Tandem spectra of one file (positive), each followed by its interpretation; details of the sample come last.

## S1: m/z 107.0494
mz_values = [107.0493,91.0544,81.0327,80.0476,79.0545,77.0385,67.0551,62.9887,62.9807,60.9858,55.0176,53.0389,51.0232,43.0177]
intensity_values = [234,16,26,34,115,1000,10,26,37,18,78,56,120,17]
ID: The ion is C7H7O+.
Peak formulas, by exact mass: m/z 51.0232 C4H3+ (C3H4O lost); m/z 53.0389 C4H5+ (C3H2O lost); m/z 55.0176 C3H3O+ (C4H4 lost); m/z 77.0385 C6H5+ (CH2O lost); m/z 79.0545 C6H7+ (CO lost); m/z 107.0493 C7H7O+ (precursor)

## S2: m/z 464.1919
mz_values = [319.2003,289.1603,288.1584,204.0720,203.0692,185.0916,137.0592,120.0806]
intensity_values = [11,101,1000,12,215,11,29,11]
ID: Ion C23H30NO9+, likely [M+H]+ of C23H29NO9; structure open.
Chance of each structure for C23H29NO9 [M+H]+: COc1cc(C=CC=CC(=O)N2CCCCC2)ccc1OC1OC(C(=O)O)C(O)C(O)C1O (in silico): 20%; none of these: 80%
Peak formulas, by exact mass: m/z 203.0692 C12H11O3+; m/z 288.1584 C17H22NO3+ (C6H8O6 lost)

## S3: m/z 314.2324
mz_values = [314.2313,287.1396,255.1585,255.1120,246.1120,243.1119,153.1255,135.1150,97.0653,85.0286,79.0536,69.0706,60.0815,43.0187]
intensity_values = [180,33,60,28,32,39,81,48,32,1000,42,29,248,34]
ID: Lipid: CAR 10:1 (C17H31NO4, [M+H]+).
Peak formulas, by exact mass: m/z 60.0815 C3H10N+; m/z 79.0536 C6H7+; m/z 85.0286 C4H5O2+; m/z 255.1585 C14H23O4+ (C3H9N lost); m/z 314.2313 C17H32NO4+ (precursor)

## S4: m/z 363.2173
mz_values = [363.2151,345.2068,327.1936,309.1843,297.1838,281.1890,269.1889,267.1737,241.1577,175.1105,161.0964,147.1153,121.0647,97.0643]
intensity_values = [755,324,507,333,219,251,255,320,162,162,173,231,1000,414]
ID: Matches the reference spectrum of Hydrocortisone. Formula C21H30O5, ion [M+H]+, structure O=C(CO)C1(O)CCC2C3CCC4=CC(=O)CCC4(C)C3C(O)CC21C.
Peak formulas, by exact mass: m/z 97.0643 C6H9O+; m/z 121.0647 C8H9O+; m/z 161.0964 C11H13O+; m/z 175.1105 C12H15O+ (C9H16O4 lost); m/z 241.1577 C17H21O+ (C4H10O4 lost); m/z 267.1737 C19H23O+ (C2H8O4 lost); m/z 269.1889 C19H25O+ (C2H6O4 lost); m/z 281.1890 C20H25O+ (CH6O4 lost); m/z 297.1838 C20H25O2+ (CH6O3 lost); m/z 309.1843 C21H25O2+ (3 H2O lost); m/z 327.1936 C21H27O3+ (2 H2O lost); m/z 345.2068 C21H29O4+ (H2O lost); m/z 363.2151 C21H31O5+ (precursor)

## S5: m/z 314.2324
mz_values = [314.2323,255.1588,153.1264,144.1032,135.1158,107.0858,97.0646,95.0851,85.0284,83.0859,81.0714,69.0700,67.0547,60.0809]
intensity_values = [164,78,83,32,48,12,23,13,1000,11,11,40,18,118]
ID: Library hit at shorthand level: CAR 10:1 | C17H32NO4 | [M]+. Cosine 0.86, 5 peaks.
Peak formulas, by exact mass: m/z 60.0809 C3H10N+; m/z 85.0284 C4H5O2+; m/z 135.1158 C10H15+ (C7H17NO4 lost); m/z 153.1264 C10H17O+ (C7H15NO3 lost); m/z 255.1588 C14H23O4+ (C3H9N lost); m/z 314.2323 C17H32NO4+ (precursor)

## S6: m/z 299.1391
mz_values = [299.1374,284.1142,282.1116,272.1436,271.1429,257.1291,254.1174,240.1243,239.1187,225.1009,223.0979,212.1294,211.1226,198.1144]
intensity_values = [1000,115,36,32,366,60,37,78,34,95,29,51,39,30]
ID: Formula C17H18N2O3 ([M+H]+), rings plus double bonds: 10. No structure assigned.
Peak formulas, by exact mass: m/z 211.1226 C14H15N2+ (C3H4O3 lost); m/z 212.1294 C14H16N2+•; m/z 225.1009 C14H13N2O+ (C3H6O2 lost); m/z 240.1243 C15H16N2O+•; m/z 254.1174 C16H16NO2+ (CH3NO lost); m/z 257.1291 C15H17N2O2+ (C2H2O lost); m/z 271.1429 C16H19N2O2+ (CO lost); m/z 282.1116 C17H16NO3+ (NH3 lost); m/z 284.1142 C16H16N2O3+•; m/z 299.1374 C17H19N2O3+ (precursor)

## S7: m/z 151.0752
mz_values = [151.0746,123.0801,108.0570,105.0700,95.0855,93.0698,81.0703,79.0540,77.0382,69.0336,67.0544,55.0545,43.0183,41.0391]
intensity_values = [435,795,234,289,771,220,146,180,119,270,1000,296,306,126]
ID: The ion is C9H11O2+.
Chance of each structure for C9H10O2 [M+H]+: CC1=CC(=O)C(C)=C(C)C1=O: 9%; CC=Cc1ccc(C)c(=O)o1 (in silico): 3%; none of these: 88%
Peak formulas, by exact mass: m/z 41.0391 C3H5+ (C6H6O2 lost); m/z 43.0183 C2H3O+ (C7H8O lost); m/z 55.0545 C4H7+ (C5H4O2 lost); m/z 67.0544 C5H7+ (C4H4O2 lost); m/z 69.0336 C4H5O+ (C5H6O lost); m/z 77.0382 C6H5+ (C3H6O2 lost); m/z 79.0540 C6H7+ (C3H4O2 lost); m/z 81.0703 C6H9+ (C3H2O2 lost); m/z 93.0698 C7H9+ (C2H2O2 lost); m/z 95.0855 C7H11+ (C2O2 lost); m/z 105.0700 C8H9+ (CH2O2 lost); m/z 108.0570 C7H8O+•; m/z 123.0801 C8H11O+ (CO lost); m/z 151.0746 C9H11O2+ (precursor)

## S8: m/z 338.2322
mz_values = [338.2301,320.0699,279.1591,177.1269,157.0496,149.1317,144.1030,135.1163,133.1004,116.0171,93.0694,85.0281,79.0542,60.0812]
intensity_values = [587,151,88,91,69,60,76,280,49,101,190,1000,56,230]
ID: Lipid: CAR 12:3 (C19H31NO4, [M+H]+).
Peak formulas, by exact mass: m/z 60.0812 C3H10N+; m/z 79.0542 C6H7+; m/z 85.0281 C4H5O2+; m/z 93.0694 C7H9+; m/z 133.1004 C10H13+; m/z 135.1163 C10H15+; m/z 149.1317 C11H17+ (C8H15NO4 lost); m/z 157.0496 C7H9O4+ (C12H23N lost); m/z 177.1269 C12H17O+ (C7H15NO3 lost); m/z 279.1591 C16H23O4+ (C3H9N lost); m/z 338.2301 C19H32NO4+ (precursor)

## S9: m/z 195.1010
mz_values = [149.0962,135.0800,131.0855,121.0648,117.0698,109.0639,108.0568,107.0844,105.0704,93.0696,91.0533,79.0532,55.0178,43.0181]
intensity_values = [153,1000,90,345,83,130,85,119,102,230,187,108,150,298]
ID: The ion is C11H15O3+.
Peak formulas, by exact mass: m/z 43.0181 C2H3O+ (C9H12O2 lost); m/z 55.0178 C3H3O+ (C8H12O2 lost); m/z 79.0532 C6H7+ (C5H8O3 lost); m/z 91.0533 C7H7+ (C4H8O3 lost); m/z 93.0696 C7H9+ (C4H6O3 lost); m/z 105.0704 C8H9+ (C3H6O3 lost); m/z 107.0844 C8H11+ (C3H4O3 lost); m/z 109.0639 C7H9O+ (C4H6O2 lost); m/z 117.0698 C9H9+ (C2H6O3 lost); m/z 121.0648 C8H9O+ (C3H6O2 lost); m/z 131.0855 C10H11+ (CH2O2 + H2O lost); m/z 135.0800 C9H11O+ (C2H4O2 lost); m/z 149.0962 C10H13O+ (CH2O2 lost)

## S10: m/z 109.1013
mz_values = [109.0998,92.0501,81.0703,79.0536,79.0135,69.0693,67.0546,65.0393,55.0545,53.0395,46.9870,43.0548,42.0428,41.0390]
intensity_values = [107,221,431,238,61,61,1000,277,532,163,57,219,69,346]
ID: The ion is C8H13+.
Peak formulas, by exact mass: m/z 41.0390 C3H5+ (C5H8 lost); m/z 43.0548 C3H7+ (C5H6 lost); m/z 55.0545 C4H7+ (C4H6 lost); m/z 65.0393 C5H5+ (C3H8 lost); m/z 67.0546 C5H7+ (C3H6 lost); m/z 69.0693 C5H9+ (C3H4 lost); m/z 79.0536 C6H7+ (C2H6 lost); m/z 81.0703 C6H9+ (C2H4 lost); m/z 109.0998 C8H13+ (precursor)

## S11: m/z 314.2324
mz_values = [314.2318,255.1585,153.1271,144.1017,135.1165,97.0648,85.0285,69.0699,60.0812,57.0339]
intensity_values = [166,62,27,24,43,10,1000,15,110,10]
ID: [M]+ of CAR 10:1, C17H32NO4; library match, given at the level the spectrum supports. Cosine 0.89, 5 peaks.
Peak formulas, by exact mass: m/z 60.0812 C3H10N+; m/z 85.0285 C4H5O2+; m/z 135.1165 C10H15+ (C7H17NO4 lost); m/z 153.1271 C10H17O+ (C7H15NO3 lost); m/z 255.1585 C14H23O4+ (C3H9N lost); m/z 314.2318 C17H32NO4+ (precursor)

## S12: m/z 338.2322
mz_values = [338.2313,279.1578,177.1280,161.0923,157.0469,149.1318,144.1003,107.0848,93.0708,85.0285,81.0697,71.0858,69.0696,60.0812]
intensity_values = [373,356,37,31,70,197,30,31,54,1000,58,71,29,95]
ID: CAR 12:3, C19H31NO4, [M+H]+; acylcarnitine by its class-specific fragments.
Peak formulas, by exact mass: m/z 60.0812 C3H10N+; m/z 71.0858 C5H11+; m/z 81.0697 C6H9+; m/z 85.0285 C4H5O2+; m/z 149.1318 C11H17+ (C8H15NO4 lost); m/z 279.1578 C16H23O4+ (C3H9N lost); m/z 338.2313 C19H32NO4+ (precursor)

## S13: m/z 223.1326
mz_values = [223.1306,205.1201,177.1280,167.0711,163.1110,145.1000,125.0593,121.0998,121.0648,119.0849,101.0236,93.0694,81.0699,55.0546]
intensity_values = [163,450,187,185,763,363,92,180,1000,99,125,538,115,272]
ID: The ion is C13H19O3+.
Peak formulas, by exact mass: m/z 55.0546 C4H7+ (C9H12O3 lost); m/z 81.0699 C6H9+ (C7H10O3 lost); m/z 93.0694 C7H9+ (C6H10O3 lost); m/z 101.0236 C4H5O3+ (C9H14 lost); m/z 119.0849 C9H11+ (C4H8O3 lost); m/z 121.0648 C8H9O+ (C5H10O2 lost); m/z 125.0593 C7H9O2+ (C6H10O lost); m/z 145.1000 C11H13+ (C2H6O3 lost); m/z 163.1110 C11H15O+ (C2H4O2 lost); m/z 223.1306 C13H19O3+ (precursor)

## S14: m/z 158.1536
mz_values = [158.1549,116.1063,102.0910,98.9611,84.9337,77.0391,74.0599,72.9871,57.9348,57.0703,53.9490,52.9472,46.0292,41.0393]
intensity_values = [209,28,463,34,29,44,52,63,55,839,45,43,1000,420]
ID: Ion C9H20NO+, likely [M+H]+ of C9H19NO; structure open.
Peak formulas, by exact mass: m/z 41.0393 C3H5+ (C6H15NO lost); m/z 46.0292 CH4NO+ (C8H16 lost); m/z 57.0703 C4H9+ (C5H11NO lost); m/z 74.0599 C3H8NO+ (C6H12 lost); m/z 102.0910 C5H12NO+ (C4H8 lost); m/z 158.1549 C9H20NO+ (precursor)

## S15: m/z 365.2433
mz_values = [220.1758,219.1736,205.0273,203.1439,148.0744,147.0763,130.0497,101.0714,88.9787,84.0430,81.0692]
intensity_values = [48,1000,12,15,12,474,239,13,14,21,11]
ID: Ion C20H33N2O4+, likely [M+H]+ of C20H32N2O4; structure open. Class: Carboxylic acids and derivatives.
Chance of each structure for C20H32N2O4 [M+H]+: CC(C)(C)c1cc(CNC(CCC(N)=O)C(=O)O)cc(C(C)(C)C)c1O (in silico): 22%; none of these: 78%
Peak formulas, by exact mass: m/z 130.0497 C5H8NO3+; m/z 147.0763 C5H11N2O3+; m/z 219.1736 C15H23O+ (C5H10N2O3 lost)

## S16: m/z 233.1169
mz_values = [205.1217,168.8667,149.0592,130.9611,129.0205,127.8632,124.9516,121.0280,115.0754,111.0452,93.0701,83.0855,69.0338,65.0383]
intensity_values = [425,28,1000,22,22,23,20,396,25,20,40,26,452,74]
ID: The ion is C14H17O3+.
Peak formulas, by exact mass: m/z 65.0383 C5H5+ (C9H12O3 lost); m/z 69.0338 C4H5O+ (C10H12O2 lost); m/z 121.0280 C7H5O2+ (C7H12O lost); m/z 149.0592 C9H9O2+ (C5H8O lost); m/z 205.1217 C13H17O2+ (CO lost)

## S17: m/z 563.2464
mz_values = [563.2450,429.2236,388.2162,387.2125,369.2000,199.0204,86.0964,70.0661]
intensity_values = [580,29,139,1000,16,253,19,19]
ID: Ion C27H40NaO11+, likely [M+Na]+ of C27H40O11; structure open.
Chance of each structure for C27H40O11 [M+Na]+: Tetrahydroaldosterone-3-glucuronide, CC12CCC(OC3OC(C(=O)O)C(O)C(O)C3O)CC1CCC1C2C2CC3(C(O)O2)C(C(=O)CO)CCC13: 17%; CC12CCC(O)CC1CCC1C2C(=O)CC2(C)C1CCC2(O)C(=O)COC1OC(C(=O)O)C(O)C(O)C1O: 12%; none of these: 71%
Peak formulas, by exact mass: m/z 199.0204 C6H8NaO6+; m/z 387.2125 C21H32NaO5+ (C6H8O6 lost); m/z 563.2450 C27H40NaO11+ (precursor)

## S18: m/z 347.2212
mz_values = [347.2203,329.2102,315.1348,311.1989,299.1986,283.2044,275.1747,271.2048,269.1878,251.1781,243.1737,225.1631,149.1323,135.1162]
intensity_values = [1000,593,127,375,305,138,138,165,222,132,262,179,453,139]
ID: The ion is C21H31O4+.
Peak formulas, by exact mass: m/z 135.1162 C10H15+; m/z 149.1323 C11H17+ (C10H14O4 lost); m/z 225.1631 C17H21+ (C4H10O4 lost); m/z 243.1737 C17H23O+ (C4H8O3 lost); m/z 251.1781 C19H23+ (C2H8O4 lost); m/z 271.2048 C19H27O+ (C2H4O3 lost); m/z 283.2044 C20H27O+ (CH2O2 + H2O lost); m/z 299.1986 C20H27O2+ (CH4O2 lost); m/z 311.1989 C21H27O2+ (2 H2O lost); m/z 329.2102 C21H29O3+ (H2O lost); m/z 347.2203 C21H31O4+ (precursor)

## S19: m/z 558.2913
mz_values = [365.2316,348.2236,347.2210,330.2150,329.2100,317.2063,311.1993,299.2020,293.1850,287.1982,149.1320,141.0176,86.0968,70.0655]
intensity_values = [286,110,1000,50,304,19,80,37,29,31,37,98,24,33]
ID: Ion C27H44NO11+, likely [M+NH4]+ of C27H40O11; structure open.
Chance of each structure for C27H40O11 [M+NH4]+: CC12CCC(OC3OC(C(=O)O)C(O)C(O)C3O)CC1CCC1C2C(=O)CC2(C)C1CCC2(O)C(=O)CO: 30%; CC12CCC(O)CC1CCC1C2C(=O)CC2(C)C1CCC2(O)C(=O)COC1OC(C(=O)O)C(O)C(O)C1O: 19%; none of these: 51%
Peak formulas, by exact mass: m/z 141.0176 C6H5O4+; m/z 329.2100 C21H29O3+; m/z 347.2210 C21H31O4+; m/z 365.2316 C21H33O5+ (C6H11NO6 lost)

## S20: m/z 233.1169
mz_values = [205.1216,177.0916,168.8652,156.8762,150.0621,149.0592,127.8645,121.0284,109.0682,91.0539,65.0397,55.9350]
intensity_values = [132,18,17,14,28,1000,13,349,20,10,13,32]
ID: The ion is C14H17O3+.
Peak formulas, by exact mass: m/z 121.0284 C7H5O2+ (C7H12O lost); m/z 149.0592 C9H9O2+ (C5H8O lost); m/z 205.1216 C13H17O2+ (CO lost)

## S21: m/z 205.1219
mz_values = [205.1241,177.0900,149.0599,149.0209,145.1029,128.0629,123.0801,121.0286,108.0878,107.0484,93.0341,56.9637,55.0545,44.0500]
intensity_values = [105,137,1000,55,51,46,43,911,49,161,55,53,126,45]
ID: The ion is C13H17O2+. May be an in-source fragment.
Peak formulas, by exact mass: m/z 55.0545 C4H7+ (C9H10O2 lost); m/z 93.0341 C6H5O+ (C7H12O lost); m/z 107.0484 C7H7O+ (C6H10O lost); m/z 121.0286 C7H5O2+ (C6H12 lost); m/z 123.0801 C8H11O+ (C5H6O lost); m/z 149.0599 C9H9O2+ (C4H8 lost); m/z 177.0900 C11H13O2+ (C2H4 lost); m/z 205.1241 C13H17O2+ (precursor)

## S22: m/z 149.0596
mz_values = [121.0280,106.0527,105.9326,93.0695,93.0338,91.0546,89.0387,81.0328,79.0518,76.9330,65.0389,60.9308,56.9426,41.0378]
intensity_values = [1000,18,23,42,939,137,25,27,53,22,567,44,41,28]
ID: The ion is C9H9O2+.
Peak formulas, by exact mass: m/z 65.0389 C5H5+ (C4H4O2 lost); m/z 91.0546 C7H7+ (C2H2O2 lost); m/z 93.0338 C6H5O+ (C3H4O lost); m/z 93.0695 C7H9+ (C2O2 lost); m/z 121.0280 C7H5O2+ (C2H4 lost)

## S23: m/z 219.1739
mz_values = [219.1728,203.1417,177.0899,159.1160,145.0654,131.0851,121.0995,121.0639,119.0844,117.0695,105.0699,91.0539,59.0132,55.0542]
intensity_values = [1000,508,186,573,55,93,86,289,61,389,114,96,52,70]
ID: The ion is C15H23O+.
Peak formulas, by exact mass: m/z 55.0542 C4H7+ (C11H16O lost); m/z 91.0539 C7H7+ (C8H16O lost); m/z 105.0699 C8H9+ (C7H14O lost); m/z 117.0695 C9H9+ (C6H14O lost); m/z 119.0844 C9H11+ (C6H12O lost); m/z 121.0639 C8H9O+ (C7H14 lost); m/z 131.0851 C10H11+ (C5H12O lost); m/z 159.1160 C12H15+ (C3H8O lost); m/z 203.1417 C14H19O+ (CH4 lost); m/z 219.1728 C15H23O+ (precursor)

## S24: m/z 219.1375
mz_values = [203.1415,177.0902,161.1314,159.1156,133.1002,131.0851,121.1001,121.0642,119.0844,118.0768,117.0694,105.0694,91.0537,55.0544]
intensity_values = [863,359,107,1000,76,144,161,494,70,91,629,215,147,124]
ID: The ion is C14H19O2+.
Chance of each structure for C14H18O2 [M+H]+: methyl (2R)-2-[4-(2-methylprop-1-enyl)phenyl]propanoate, COC(=O)C(C)c1ccc(C=C(C)C)cc1: 17%; none of these: 83%
Peak formulas, by exact mass: m/z 55.0544 C4H7+ (C10H12O2 lost); m/z 91.0537 C7H7+ (C7H12O2 lost); m/z 105.0694 C8H9+ (C6H10O2 lost); m/z 117.0694 C9H9+ (C5H10O2 lost); m/z 119.0844 C9H11+ (C5H8O2 lost); m/z 121.0642 C8H9O+ (C6H10O lost); m/z 121.1001 C9H13+ (C5H6O2 lost); m/z 131.0851 C10H11+ (C4H8O2 lost); m/z 133.1002 C10H13+ (C4H6O2 lost); m/z 159.1156 C12H15+ (C2H4O2 lost); m/z 161.1314 C12H17+ (C2H2O2 lost); m/z 177.0902 C11H13O2+ (C3H6 lost)

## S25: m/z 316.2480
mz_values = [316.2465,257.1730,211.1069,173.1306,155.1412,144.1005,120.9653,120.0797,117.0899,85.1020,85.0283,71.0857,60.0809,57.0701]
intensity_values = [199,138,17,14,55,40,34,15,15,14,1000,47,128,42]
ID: CAR 10:0, C17H33NO4, [M+H]+ (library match). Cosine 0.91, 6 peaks.
Peak formulas, by exact mass: m/z 57.0701 C4H9+; m/z 60.0809 C3H10N+; m/z 71.0857 C5H11+; m/z 85.0283 C4H5O2+; m/z 257.1730 C14H25O4+ (C3H9N lost); m/z 316.2465 C17H34NO4+ (precursor)

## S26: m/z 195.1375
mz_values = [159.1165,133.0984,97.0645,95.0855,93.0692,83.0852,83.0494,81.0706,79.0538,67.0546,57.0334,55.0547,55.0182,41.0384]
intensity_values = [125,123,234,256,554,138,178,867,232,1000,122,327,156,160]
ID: The ion is C12H19O2+.
Peak formulas, by exact mass: m/z 41.0384 C3H5+ (C9H14O2 lost); m/z 55.0182 C3H3O+ (C9H16O lost); m/z 55.0547 C4H7+ (C8H12O2 lost); m/z 57.0334 C3H5O+ (C9H14O lost); m/z 67.0546 C5H7+ (C7H12O2 lost); m/z 79.0538 C6H7+ (C6H12O2 lost); m/z 81.0706 C6H9+ (C6H10O2 lost); m/z 83.0494 C5H7O+ (C7H12O lost); m/z 83.0852 C6H11+ (C6H8O2 lost); m/z 93.0692 C7H9+ (C5H10O2 lost); m/z 95.0855 C7H11+ (C5H8O2 lost); m/z 97.0645 C6H9O+ (C6H10O lost); m/z 159.1165 C12H15+ (2 H2O lost)

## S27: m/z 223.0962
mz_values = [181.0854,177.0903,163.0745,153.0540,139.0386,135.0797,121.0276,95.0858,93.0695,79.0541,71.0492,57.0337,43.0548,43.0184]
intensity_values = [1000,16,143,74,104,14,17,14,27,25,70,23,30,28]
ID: The ion is C12H15O4+.
Chance of each structure for C12H16O5 [M+H-H2O]+: CMPF, CCCc1oc(CCC(=O)O)c(C(=O)O)c1C: 30%; none of these: 70%
Peak formulas, by exact mass: m/z 71.0492 C4H7O+ (C8H8O3 lost); m/z 139.0386 C7H7O3+ (C5H8O lost); m/z 153.0540 C8H9O3+ (C4H6O lost); m/z 163.0745 C10H11O2+ (C2H4O2 lost); m/z 181.0854 C10H13O3+ (C2H2O lost)

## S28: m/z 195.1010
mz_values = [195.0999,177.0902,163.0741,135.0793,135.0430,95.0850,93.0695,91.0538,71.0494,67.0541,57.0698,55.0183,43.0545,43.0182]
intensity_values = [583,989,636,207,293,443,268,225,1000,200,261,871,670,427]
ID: The ion is C11H15O3+.
Peak formulas, by exact mass: m/z 43.0182 C2H3O+ (C9H12O2 lost); m/z 43.0545 C3H7+ (C8H8O3 lost); m/z 55.0183 C3H3O+ (C8H12O2 lost); m/z 57.0698 C4H9+ (C7H6O3 lost); m/z 67.0541 C5H7+ (C6H8O3 lost); m/z 71.0494 C4H7O+ (C7H8O2 lost); m/z 91.0538 C7H7+ (C4H8O3 lost); m/z 93.0695 C7H9+ (C4H6O3 lost); m/z 95.0850 C7H11+ (C4H4O3 lost); m/z 135.0430 C8H7O2+ (C3H8O lost); m/z 135.0793 C9H11O+ (C2H4O2 lost); m/z 163.0741 C10H11O2+ (CH4O lost); m/z 177.0902 C11H13O2+ (H2O lost); m/z 195.0999 C11H15O3+ (precursor)

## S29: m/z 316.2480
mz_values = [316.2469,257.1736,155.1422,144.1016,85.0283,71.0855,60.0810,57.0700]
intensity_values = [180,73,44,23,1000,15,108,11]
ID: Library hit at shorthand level: CAR 10:0 | C17H33NO4 | [M+H]+. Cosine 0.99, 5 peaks.
Peak formulas, by exact mass: m/z 60.0810 C3H10N+; m/z 71.0855 C5H11+; m/z 85.0283 C4H5O2+; m/z 144.1016 C7H14NO2+ (C10H20O2 lost); m/z 155.1422 C10H19O+ (C7H15NO3 lost); m/z 257.1736 C14H25O4+ (C3H9N lost); m/z 316.2469 C17H34NO4+ (precursor)

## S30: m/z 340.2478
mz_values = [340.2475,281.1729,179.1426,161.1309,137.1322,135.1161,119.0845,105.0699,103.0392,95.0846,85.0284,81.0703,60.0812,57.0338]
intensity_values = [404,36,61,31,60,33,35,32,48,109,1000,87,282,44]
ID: Fragments are those of a acylcarnitine. Mass fits CAR 12:2, C19H33NO4, as [M+H]+.
Peak formulas, by exact mass: m/z 57.0338 C3H5O+; m/z 60.0812 C3H10N+; m/z 81.0703 C6H9+; m/z 85.0284 C4H5O2+; m/z 95.0846 C7H11+; m/z 103.0392 C4H7O3+; m/z 137.1322 C10H17+; m/z 179.1426 C12H19O+ (C7H15NO3 lost); m/z 340.2475 C19H34NO4+ (precursor)

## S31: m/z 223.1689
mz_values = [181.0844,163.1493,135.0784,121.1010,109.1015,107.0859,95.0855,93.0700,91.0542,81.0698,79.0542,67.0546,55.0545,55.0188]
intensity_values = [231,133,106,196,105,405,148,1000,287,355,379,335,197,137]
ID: The ion is C14H23O2+.
Peak formulas, by exact mass: m/z 55.0545 C4H7+ (C10H16O2 lost); m/z 67.0546 C5H7+ (C9H16O2 lost); m/z 79.0542 C6H7+ (C8H16O2 lost); m/z 81.0698 C6H9+ (C8H14O2 lost); m/z 91.0542 C7H7+ (C7H16O2 lost); m/z 93.0700 C7H9+ (C7H14O2 lost); m/z 95.0855 C7H11+ (C7H12O2 lost); m/z 107.0859 C8H11+ (C6H12O2 lost); m/z 109.1015 C8H13+ (C6H10O2 lost); m/z 121.1010 C9H13+ (C5H10O2 lost)

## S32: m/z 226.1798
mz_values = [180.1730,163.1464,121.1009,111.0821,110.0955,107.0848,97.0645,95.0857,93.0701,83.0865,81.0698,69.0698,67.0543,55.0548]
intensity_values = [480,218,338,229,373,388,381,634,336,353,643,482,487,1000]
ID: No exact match. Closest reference: FA 13:1;O2 ([M+H-H2O]+ 227.1642), shifted by -0.9840 (+HN -O). 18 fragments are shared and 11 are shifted. That gives C13H24NO2+. Probably O replaced by NH (such as acid to amide); the site is not known. Treat the relationship as a lead only.
Peak formulas, by exact mass: m/z 55.0548 C4H7+ (C9H17NO2 lost); m/z 67.0543 C5H7+ (C8H17NO2 lost); m/z 69.0698 C5H9+ (C8H15NO2 lost); m/z 81.0698 C6H9+ (C7H15NO2 lost); m/z 93.0701 C7H9+ (C6H15NO2 lost); m/z 95.0857 C7H11+ (C6H13NO2 lost); m/z 97.0645 C6H9O+ (C7H15NO lost); m/z 107.0848 C8H11+ (C5H13NO2 lost); m/z 110.0955 C7H12N+ (C6H12O2 lost); m/z 121.1009 C9H13+ (C4H11NO2 lost)

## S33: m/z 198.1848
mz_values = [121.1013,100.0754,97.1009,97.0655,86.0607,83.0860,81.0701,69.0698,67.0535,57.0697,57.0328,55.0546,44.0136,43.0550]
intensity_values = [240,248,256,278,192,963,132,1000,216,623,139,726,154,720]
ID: The ion is C12H24NO+.
Peak formulas, by exact mass: m/z 43.0550 C3H7+ (C9H17NO lost); m/z 44.0136 CH2NO+ (C11H22 lost); m/z 55.0546 C4H7+ (C8H17NO lost); m/z 57.0328 C3H5O+ (C9H19N lost); m/z 57.0697 C4H9+ (C8H15NO lost); m/z 67.0535 C5H7+ (C7H17NO lost); m/z 69.0698 C5H9+ (C7H15NO lost); m/z 81.0701 C6H9+ (C6H15NO lost); m/z 83.0860 C6H11+ (C6H13NO lost); m/z 86.0607 C4H8NO+ (C8H16 lost); m/z 97.0655 C6H9O+ (C6H15N lost); m/z 97.1009 C7H13+ (C5H11NO lost); m/z 100.0754 C5H10NO+ (C7H14 lost); m/z 121.1013 C9H13+ (C3H11NO lost)

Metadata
Species: Homo sapiens
Acquired on: 6545 Q-TOF LC/MS
Study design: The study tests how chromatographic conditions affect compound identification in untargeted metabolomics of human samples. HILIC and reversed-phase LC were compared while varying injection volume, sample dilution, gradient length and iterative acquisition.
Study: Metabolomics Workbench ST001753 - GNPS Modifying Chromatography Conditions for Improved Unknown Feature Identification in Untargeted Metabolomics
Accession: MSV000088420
